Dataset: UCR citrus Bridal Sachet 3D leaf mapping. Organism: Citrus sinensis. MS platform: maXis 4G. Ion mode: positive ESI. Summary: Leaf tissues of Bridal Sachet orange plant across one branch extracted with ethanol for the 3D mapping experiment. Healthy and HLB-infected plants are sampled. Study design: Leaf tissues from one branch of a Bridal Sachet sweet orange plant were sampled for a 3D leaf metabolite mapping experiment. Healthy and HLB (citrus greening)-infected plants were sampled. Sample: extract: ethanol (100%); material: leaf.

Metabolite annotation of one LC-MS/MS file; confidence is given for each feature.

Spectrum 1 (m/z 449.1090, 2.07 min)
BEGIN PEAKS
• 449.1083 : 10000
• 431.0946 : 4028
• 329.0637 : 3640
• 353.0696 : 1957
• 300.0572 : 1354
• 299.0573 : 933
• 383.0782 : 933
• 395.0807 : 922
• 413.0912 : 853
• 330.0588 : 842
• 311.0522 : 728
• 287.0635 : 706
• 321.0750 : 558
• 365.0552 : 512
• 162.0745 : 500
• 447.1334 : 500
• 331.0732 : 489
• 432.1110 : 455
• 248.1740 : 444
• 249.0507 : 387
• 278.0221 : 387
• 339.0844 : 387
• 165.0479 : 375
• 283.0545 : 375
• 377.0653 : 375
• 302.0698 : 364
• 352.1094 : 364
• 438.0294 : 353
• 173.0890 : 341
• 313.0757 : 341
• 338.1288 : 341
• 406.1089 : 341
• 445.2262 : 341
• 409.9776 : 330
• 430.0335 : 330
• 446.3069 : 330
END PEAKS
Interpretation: Ion formula C21H21O11+; adduct and structure open. Estimated probability 1.00.
Peak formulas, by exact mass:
449.1083 C21H21O11+ precursor
431.0946 C21H19O10+ loss of H2O
383.0782 C20H15O8+ loss of CH6O3
377.0653 C21H13O7+ loss of H8O4
339.0844 C19H15O6+
329.0637 C17H13O7+
321.0750 C19H13O5+
311.0522 C17H11O6+
299.0573 C9H15O11+

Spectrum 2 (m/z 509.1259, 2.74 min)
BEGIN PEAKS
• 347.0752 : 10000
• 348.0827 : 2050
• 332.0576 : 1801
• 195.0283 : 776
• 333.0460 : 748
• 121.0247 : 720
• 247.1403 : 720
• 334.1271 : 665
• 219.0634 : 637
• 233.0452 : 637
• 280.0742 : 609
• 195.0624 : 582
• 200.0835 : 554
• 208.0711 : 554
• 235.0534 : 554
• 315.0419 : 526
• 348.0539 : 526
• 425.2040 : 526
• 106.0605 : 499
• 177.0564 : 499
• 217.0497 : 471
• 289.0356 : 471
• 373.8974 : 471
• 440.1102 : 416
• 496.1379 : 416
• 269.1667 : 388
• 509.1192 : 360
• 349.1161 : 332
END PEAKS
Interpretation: C23H25O13+; most likely C23H24O13 as [M+H]+. No structure assigned. Estimated probability 0.90.
Peak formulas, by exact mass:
347.0752 C17H15O8+
333.0460 C12H13O11+
289.0356 C14H9O7+
233.0452 C12H9O5+
219.0634 C12H11O4+
217.0497 C12H9O4+
195.0283 C9H7O5+

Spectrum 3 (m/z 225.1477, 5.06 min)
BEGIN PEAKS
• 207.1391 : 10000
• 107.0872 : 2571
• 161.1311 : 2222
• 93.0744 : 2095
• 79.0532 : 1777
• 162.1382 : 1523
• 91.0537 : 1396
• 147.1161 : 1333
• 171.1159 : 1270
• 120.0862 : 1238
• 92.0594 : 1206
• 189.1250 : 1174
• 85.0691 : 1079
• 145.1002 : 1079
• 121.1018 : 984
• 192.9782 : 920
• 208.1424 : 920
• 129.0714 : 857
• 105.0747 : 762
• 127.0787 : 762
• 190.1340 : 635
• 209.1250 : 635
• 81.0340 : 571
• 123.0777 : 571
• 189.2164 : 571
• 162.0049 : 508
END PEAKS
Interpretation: Ion formula C13H21O3+; adduct and structure open. Estimated probability 0.95.
Peak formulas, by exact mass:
207.1391 C13H19O2+ loss of H2O
189.1250 C13H17O+ loss of 2 H2O
171.1159 C13H15+ loss of 3 H2O
161.1311 C12H17+ loss of CH2O2 + H2O
147.1161 C11H15+ loss of C2H6O3
145.1002 C11H13+ loss of C2H8O3
121.1018 C9H13+
91.0537 C7H7+
81.0340 C5H5O+
79.0532 C6H7+
Structure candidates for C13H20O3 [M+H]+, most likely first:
CC(=O)C=CC12OC1(C)CC(O)CC2(C)C (0.14)
not listed (0.86)

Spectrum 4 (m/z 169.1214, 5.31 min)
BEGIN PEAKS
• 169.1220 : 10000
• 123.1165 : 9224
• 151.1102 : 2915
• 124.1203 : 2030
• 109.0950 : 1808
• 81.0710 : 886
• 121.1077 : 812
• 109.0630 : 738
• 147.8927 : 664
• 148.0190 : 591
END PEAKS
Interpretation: C10H17O2+; most likely C10H16O2 as [M+H]+. No structure assigned. Estimated probability 0.95.
Peak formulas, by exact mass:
169.1220 C10H17O2+ precursor
151.1102 C10H15O+ loss of H2O
123.1165 C9H15+ loss of CH2O2
109.0630 C7H9O+ loss of C3H8O
81.0710 C6H9+ loss of C4H8O2
Structure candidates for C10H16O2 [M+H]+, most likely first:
Geranic acid, CC(C)=CCCC(C)=CC(=O)O (0.30)
Chrysanthemic acid, CC(C)=CC1C(C(=O)O)C1(C)C (0.10)
CC1COC(=O)C2C(C)CCC12 (0.09)
1,2,5,6-Tetrahydrocuminic acid, CC(C)C1=CCC(C(=O)O)CC1 (0.04)
not listed (0.47)

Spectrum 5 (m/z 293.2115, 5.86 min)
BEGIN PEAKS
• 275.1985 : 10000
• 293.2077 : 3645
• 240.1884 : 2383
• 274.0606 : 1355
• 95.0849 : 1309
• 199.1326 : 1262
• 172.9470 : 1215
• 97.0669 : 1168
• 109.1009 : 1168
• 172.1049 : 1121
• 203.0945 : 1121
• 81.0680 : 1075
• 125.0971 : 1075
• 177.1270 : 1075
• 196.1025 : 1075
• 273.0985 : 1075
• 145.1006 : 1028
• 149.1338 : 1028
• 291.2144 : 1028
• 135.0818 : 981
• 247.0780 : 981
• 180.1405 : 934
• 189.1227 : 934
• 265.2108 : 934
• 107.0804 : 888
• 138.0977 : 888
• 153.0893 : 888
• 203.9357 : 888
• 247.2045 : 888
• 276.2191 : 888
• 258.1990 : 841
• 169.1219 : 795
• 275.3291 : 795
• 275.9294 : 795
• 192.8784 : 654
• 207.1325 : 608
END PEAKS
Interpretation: Ion formula C18H29O3+; adduct and structure open. Estimated probability 0.97.
Peak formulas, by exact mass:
293.2077 C18H29O3+ precursor
275.1985 C18H27O2+ loss of H2O
247.2045 C17H27O+ loss of CH2O2
199.1326 C11H19O3+ loss of C7H10
177.1270 C12H17O+
169.1219 C10H17O2+
153.0893 C9H13O2+
145.1006 C11H13+
125.0971 C8H13O+
109.1009 C8H13+
95.0849 C7H11+

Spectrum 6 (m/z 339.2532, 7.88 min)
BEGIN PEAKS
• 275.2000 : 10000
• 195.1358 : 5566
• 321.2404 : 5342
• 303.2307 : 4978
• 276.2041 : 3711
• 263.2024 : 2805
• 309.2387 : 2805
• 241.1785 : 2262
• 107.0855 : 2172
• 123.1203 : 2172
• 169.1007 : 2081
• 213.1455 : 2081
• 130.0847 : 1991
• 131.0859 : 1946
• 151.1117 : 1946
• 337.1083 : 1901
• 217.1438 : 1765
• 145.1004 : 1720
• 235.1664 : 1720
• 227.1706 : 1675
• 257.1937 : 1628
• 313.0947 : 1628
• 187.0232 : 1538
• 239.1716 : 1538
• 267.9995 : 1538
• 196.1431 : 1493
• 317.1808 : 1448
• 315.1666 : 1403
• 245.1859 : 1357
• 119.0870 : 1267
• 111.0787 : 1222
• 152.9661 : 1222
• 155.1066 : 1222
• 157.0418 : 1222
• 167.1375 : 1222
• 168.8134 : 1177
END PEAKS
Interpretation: C20H35O4+; most likely C20H34O4 as [M+H]+. No structure assigned. Estimated probability 0.82.
Peak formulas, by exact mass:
321.2404 C20H33O3+ loss of H2O
309.2387 C19H33O3+ loss of CH2O
303.2307 C20H31O2+ loss of 2 H2O
275.2000 C18H27O2+ loss of C2H8O2
241.1785 C14H25O3+ loss of C6H10O
235.1664 C15H23O2+
217.1438 C11H21O4+
195.1358 C12H19O2+
169.1007 C13H13+
155.1066 C9H15O2+
151.1117 C10H15O+
145.1004 C11H13+
131.0859 C10H11+
111.0787 C7H11O+
107.0855 C8H11+
